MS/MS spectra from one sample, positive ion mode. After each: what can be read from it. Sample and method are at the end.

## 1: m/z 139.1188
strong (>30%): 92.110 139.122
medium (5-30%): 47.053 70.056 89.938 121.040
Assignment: Unknown. RT 4.7 min. Energy setting: 50.

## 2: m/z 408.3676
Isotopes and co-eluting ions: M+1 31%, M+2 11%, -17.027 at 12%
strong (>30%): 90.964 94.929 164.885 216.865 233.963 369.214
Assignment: No confident match or formula. RT 4.7 min. Energy setting: 50.

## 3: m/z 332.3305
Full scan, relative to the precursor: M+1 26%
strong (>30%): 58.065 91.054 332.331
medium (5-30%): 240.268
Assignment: [M]+ of C23H42N: Benzyl-dimethyl-tetradecylammonium, CCCCCCCCCCCCCC[N+](C)(C)Cc1ccccc1, or an isomer much like it. Class: Benzene and substituted derivatives. RT 4.7 min. Energy setting: 50.
Ranked candidates for C23H42N [M]+: Benzyl-dimethyl-tetradecylammonium, CCCCCCCCCCCCCC[N+](C)(C)Cc1ccccc1 0.97; something else 0.03
Peak formulas, by exact mass: 332.331 precursor; 240.268 C16H34N+; 91.054 C7H7+; 58.065 C3H8N+

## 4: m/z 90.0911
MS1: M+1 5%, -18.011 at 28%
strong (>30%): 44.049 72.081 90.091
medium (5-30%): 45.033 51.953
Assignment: Likely formula C4H11NO ([M+H]+, ion C4H12NO+). RT 4.7 min. Energy setting: 50.
Ranked candidates for C4H11NO [M+H]+: 2-(ethylamino)ethanol, CCNCCO 0.27; Dimethylethanolamine, CN(C)CCO 0.27; something else 0.46
Peak formulas, by exact mass: 90.091 precursor; 72.081 C4H10N+; 45.033 C2H5O+; 44.049 C2H6N+

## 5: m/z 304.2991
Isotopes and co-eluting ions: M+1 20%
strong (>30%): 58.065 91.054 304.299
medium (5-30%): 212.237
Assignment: [M]+ of C21H38N: Benzododecinium, CCCCCCCCCCCC[N+](C)(C)Cc1ccccc1, or an isomer much like it. Class: Benzene and substituted derivatives. RT 4.7 min. Energy setting: 50.
Ranked candidates for C21H38N [M]+: Benzododecinium, CCCCCCCCCCCC[N+](C)(C)Cc1ccccc1 0.97; something else 0.03
Peak formulas, by exact mass: 304.299 precursor; 212.237 C14H30N+; 91.054 C7H7+; 58.065 C3H8N+

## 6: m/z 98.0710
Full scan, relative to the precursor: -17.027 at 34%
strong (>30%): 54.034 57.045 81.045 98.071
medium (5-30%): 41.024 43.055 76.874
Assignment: Ion formula C4H8N3+; adduct and structure open. RT 4.7 min. Energy setting: 50.
Peak formulas, by exact mass: 98.071 precursor; 81.045 C4H5N2+; 57.045 C2H5N2+; 54.034 C3H4N+

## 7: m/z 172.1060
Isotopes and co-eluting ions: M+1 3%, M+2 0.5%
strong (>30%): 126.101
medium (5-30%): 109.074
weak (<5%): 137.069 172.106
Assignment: No confident match or formula. RT 4.7 min. Energy setting: 50.

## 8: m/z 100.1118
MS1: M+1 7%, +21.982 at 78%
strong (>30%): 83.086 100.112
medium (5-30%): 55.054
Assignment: Ion formula C6H14N+; adduct and structure open. RT 4.7 min. Energy setting: 50.
Peak formulas, by exact mass: 100.112 precursor; 83.086 C6H11+; 55.054 C4H7+

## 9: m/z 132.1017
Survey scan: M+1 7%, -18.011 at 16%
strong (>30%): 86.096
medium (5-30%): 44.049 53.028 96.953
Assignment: Likely formula C6H13NO2 ([M+H]+, ion C6H14NO2+). Class: Carboxylic acids and derivatives. RT 4.7 min. Energy setting: 50.
Ranked candidates for C6H13NO2 [M+H]+: Leucine, CC(C)CC(N)C(=O)O 0.26; something else 0.74
Peak formulas, by exact mass: 86.096 C5H12N+; 44.049 C2H6N+

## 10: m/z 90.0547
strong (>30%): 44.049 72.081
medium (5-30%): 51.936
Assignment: Ion formula C3H8NO2+; adduct and structure open. RT 4.7 min. Energy setting: 50.
Peak formulas, by exact mass: 44.049 C2H6N+

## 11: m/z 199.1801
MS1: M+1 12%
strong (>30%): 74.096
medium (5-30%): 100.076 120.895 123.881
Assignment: Ion formula C11H23N2O+; adduct and structure open. Class: Organic carbonic acids and derivatives. RT 4.7 min. Energy setting: 50.
Ranked candidates for C11H22N2O [M+H]+: 3-cyclohexyl-1,1-diethylurea, CCN(CC)C(=O)NC1CCCCC1 0.18; something else 0.82
Peak formulas, by exact mass: 100.076 C5H10NO+; 74.096 C4H12N+

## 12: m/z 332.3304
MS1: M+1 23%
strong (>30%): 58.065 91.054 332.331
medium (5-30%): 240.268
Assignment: [M]+ of C23H42N: Benzyl-dimethyl-tetradecylammonium, CCCCCCCCCCCCCC[N+](C)(C)Cc1ccccc1, or an isomer much like it. RT 4.8 min. Energy setting: 50.
Ranked candidates for C23H42N [M]+: Benzyl-dimethyl-tetradecylammonium, CCCCCCCCCCCCCC[N+](C)(C)Cc1ccccc1 0.96; something else 0.04
Peak formulas, by exact mass: 332.331 precursor; 240.268 C16H34N+; 91.054 C7H7+; 58.065 C3H8N+

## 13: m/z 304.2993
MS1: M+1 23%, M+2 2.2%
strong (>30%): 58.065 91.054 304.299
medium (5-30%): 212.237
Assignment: [M]+ of C21H38N: Benzododecinium, CCCCCCCCCCCC[N+](C)(C)Cc1ccccc1, or an isomer much like it. Class: Benzene and substituted derivatives. RT 4.8 min. Energy setting: 50.
Ranked candidates for C21H38N [M]+: Benzododecinium, CCCCCCCCCCCC[N+](C)(C)Cc1ccccc1 0.97; something else 0.03
Peak formulas, by exact mass: 304.299 precursor; 212.237 C14H30N+; 91.054 C7H7+; 58.065 C3H8N+

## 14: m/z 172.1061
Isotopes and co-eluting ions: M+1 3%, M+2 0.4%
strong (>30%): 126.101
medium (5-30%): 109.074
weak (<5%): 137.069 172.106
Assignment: No confident match or formula. RT 4.8 min. Energy setting: 50.

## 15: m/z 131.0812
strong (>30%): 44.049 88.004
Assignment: Ion formula C5H11N2O2+; adduct and structure open. This ion alone may not settle the call. RT 4.8 min. Energy setting: 50.
Peak formulas, by exact mass: 44.049 C2H6N+

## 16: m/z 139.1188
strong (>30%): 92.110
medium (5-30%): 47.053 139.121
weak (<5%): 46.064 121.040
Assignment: Not annotated. RT 4.8 min. Energy setting: 50.

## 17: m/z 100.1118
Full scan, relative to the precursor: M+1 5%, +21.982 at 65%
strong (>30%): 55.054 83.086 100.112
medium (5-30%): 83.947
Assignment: Ion formula C6H14N+; adduct and structure open. RT 4.8 min. Energy setting: 50.
Peak formulas, by exact mass: 100.112 precursor; 83.086 C6H11+; 55.054 C4H7+

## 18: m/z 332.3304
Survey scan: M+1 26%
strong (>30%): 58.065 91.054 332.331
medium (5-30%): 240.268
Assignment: [M]+ of C23H42N: Benzyl-dimethyl-tetradecylammonium, CCCCCCCCCCCCCC[N+](C)(C)Cc1ccccc1, or an isomer much like it. RT 4.8 min. Energy setting: 50.
Ranked candidates for C23H42N [M]+: Benzyl-dimethyl-tetradecylammonium, CCCCCCCCCCCCCC[N+](C)(C)Cc1ccccc1 0.97; something else 0.03
Peak formulas, by exact mass: 332.331 precursor; 240.268 C16H34N+; 91.054 C7H7+; 58.065 C3H8N+

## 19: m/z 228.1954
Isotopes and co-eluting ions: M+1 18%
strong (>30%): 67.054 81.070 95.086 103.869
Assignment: Ion formula C13H26NO2+; adduct and structure open. RT 4.8 min. Energy setting: 50.
Peak formulas, by exact mass: 95.086 C7H11+; 81.070 C6H9+; 67.054 C5H7+

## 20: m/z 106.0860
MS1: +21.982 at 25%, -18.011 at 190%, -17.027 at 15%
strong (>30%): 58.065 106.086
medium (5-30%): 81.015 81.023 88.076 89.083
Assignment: Likely formula C4H11NO2 ([M+H]+, ion C4H12NO2+). RT 4.8 min. Energy setting: 50.
Ranked candidates for C4H11NO2 [M+H]+: 2-hydroxy-N,N-dimethylethanamine oxide, C[N+](C)([O-])CCO 0.49; something else 0.51
Peak formulas, by exact mass: 106.086 precursor; 88.076 C4H10NO+; 58.065 C3H8N+

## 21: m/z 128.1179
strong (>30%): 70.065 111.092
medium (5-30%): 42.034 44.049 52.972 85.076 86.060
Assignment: Ion formula C6H14N3+; adduct and structure open. RT 4.9 min. Energy setting: 50.
Peak formulas, by exact mass: 111.092 C6H11N2+; 85.076 C4H9N2+; 70.065 C4H8N+; 44.049 C2H6N+; 42.034 C2H4N+

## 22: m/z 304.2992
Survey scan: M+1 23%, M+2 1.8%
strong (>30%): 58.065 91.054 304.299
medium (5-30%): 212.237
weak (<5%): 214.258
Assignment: [M]+ of C21H38N: Benzododecinium, CCCCCCCCCCCC[N+](C)(C)Cc1ccccc1, or an isomer much like it. RT 4.9 min. Energy setting: 50.
Ranked candidates for C21H38N [M]+: Benzododecinium, CCCCCCCCCCCC[N+](C)(C)Cc1ccccc1 0.97; something else 0.03
Peak formulas, by exact mass: 304.299 precursor; 212.237 C14H30N+; 91.054 C7H7+; 58.065 C3H8N+

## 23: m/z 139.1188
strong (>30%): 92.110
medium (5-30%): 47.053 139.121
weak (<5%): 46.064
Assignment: Not annotated. RT 4.9 min. Energy setting: 50.

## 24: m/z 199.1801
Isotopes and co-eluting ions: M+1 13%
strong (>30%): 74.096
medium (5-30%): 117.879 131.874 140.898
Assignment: Ion formula C11H23N2O+; adduct and structure open. RT 4.9 min. Energy setting: 50.
Peak formulas, by exact mass: 74.096 C4H12N+

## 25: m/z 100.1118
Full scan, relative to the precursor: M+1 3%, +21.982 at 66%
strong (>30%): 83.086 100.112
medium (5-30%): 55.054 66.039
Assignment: Ion formula C6H14N+; adduct and structure open. RT 4.9 min. Energy setting: 50.
Peak formulas, by exact mass: 100.112 precursor; 83.086 C6H11+; 55.054 C4H7+

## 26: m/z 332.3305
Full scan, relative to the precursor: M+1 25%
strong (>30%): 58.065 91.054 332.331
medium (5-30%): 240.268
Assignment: Ion formula C23H42N+; adduct and structure open. Class: Benzene and substituted derivatives. RT 4.9 min. Energy setting: 50.
Peak formulas, by exact mass: 332.331 precursor; 240.268 C16H34N+; 91.054 C7H7+; 58.065 C3H8N+

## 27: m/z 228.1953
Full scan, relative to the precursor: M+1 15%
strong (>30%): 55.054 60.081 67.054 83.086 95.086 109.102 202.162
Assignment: Ion formula C13H26NO2+; adduct and structure open. RT 4.9 min. Energy setting: 50.
Peak formulas, by exact mass: 95.086 C7H11+; 83.086 C6H11+; 67.054 C5H7+; 60.081 C3H10N+; 55.054 C4H7+

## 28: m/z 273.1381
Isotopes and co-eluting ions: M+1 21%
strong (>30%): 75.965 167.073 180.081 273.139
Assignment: Ion formula C19H17N2+; adduct and structure open. RT 4.9 min. Energy setting: 50.
Peak formulas, by exact mass: 273.139 precursor; 180.081 C13H10N+; 167.073 C12H9N+•

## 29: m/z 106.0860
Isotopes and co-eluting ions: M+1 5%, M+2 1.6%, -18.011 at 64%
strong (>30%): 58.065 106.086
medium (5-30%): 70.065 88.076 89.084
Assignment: Likely formula C4H11NO2 ([M+H]+, ion C4H12NO2+). RT 4.9 min. Energy setting: 50.
Ranked candidates for C4H11NO2 [M+H]+: 2-hydroxy-N,N-dimethylethanamine oxide, C[N+](C)([O-])CCO 0.49; something else 0.51
Peak formulas, by exact mass: 106.086 precursor; 88.076 C4H10NO+; 70.065 C4H8N+; 58.065 C3H8N+

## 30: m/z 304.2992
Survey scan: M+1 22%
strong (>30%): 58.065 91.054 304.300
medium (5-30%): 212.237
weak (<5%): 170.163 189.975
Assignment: Ion formula C21H38N+; adduct and structure open. RT 4.9 min. Energy setting: 50.
Peak formulas, by exact mass: 304.300 precursor; 212.237 C14H30N+; 91.054 C7H7+; 58.065 C3H8N+

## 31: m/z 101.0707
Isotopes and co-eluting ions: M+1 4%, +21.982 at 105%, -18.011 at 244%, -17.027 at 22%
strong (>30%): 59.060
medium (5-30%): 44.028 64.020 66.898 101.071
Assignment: Ion formula C4H9N2O+; adduct and structure open. RT 4.9 min. Energy setting: 50.
Peak formulas, by exact mass: 101.071 precursor; 59.060 C2H7N2+

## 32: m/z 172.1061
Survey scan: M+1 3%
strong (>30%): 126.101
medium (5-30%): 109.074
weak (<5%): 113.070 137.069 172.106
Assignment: Unknown. RT 5.0 min. Energy setting: 50.

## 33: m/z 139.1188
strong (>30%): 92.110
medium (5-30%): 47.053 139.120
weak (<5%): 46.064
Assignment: No annotation. RT 5.0 min. Energy setting: 50.

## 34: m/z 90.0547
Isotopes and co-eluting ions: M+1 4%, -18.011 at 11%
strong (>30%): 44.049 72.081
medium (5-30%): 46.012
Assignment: Ion formula C3H8NO2+; adduct and structure open. RT 5.0 min. Energy setting: 50.
Ranked candidates for C3H7NO2 [M+H]+: Alanine, CC(N)C(=O)O 0.09; Sarcosine, CNCC(=O)O 0.04; beta-Alanine, NCCC(=O)O 0.04; something else 0.83
Peak formulas, by exact mass: 44.049 C2H6N+

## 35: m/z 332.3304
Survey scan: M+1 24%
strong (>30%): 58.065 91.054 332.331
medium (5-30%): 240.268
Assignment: [M]+ of C23H42N: Benzyl-dimethyl-tetradecylammonium, CCCCCCCCCCCCCC[N+](C)(C)Cc1ccccc1, or an isomer much like it. RT 5.0 min. Energy setting: 50.
Ranked candidates for C23H42N [M]+: Benzyl-dimethyl-tetradecylammonium, CCCCCCCCCCCCCC[N+](C)(C)Cc1ccccc1 0.97; something else 0.03
Peak formulas, by exact mass: 332.331 precursor; 240.268 C16H34N+; 91.054 C7H7+; 58.065 C3H8N+

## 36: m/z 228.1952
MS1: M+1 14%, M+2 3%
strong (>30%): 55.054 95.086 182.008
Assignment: Ion formula C13H26NO2+; adduct and structure open. RT 5.0 min. Energy setting: 50.
Peak formulas, by exact mass: 95.086 C7H11+; 55.054 C4H7+

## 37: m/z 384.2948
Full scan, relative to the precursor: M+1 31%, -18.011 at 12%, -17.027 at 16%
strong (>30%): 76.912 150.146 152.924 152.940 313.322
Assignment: No confident match or formula. RT 5.0 min. Energy setting: 50.

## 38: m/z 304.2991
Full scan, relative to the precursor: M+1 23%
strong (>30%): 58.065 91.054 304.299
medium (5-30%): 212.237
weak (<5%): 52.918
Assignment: [M]+ of C21H38N: Benzododecinium, CCCCCCCCCCCC[N+](C)(C)Cc1ccccc1, or an isomer much like it. Class: Benzene and substituted derivatives. RT 5.0 min. Energy setting: 50.
Ranked candidates for C21H38N [M]+: Benzododecinium, CCCCCCCCCCCC[N+](C)(C)Cc1ccccc1 0.97; something else 0.03
Peak formulas, by exact mass: 304.299 precursor; 212.237 C14H30N+; 91.054 C7H7+; 58.065 C3H8N+

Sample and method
Mass spectrometer: Thermo Orbitrap Exploris 240
Run type: blank
Dataset: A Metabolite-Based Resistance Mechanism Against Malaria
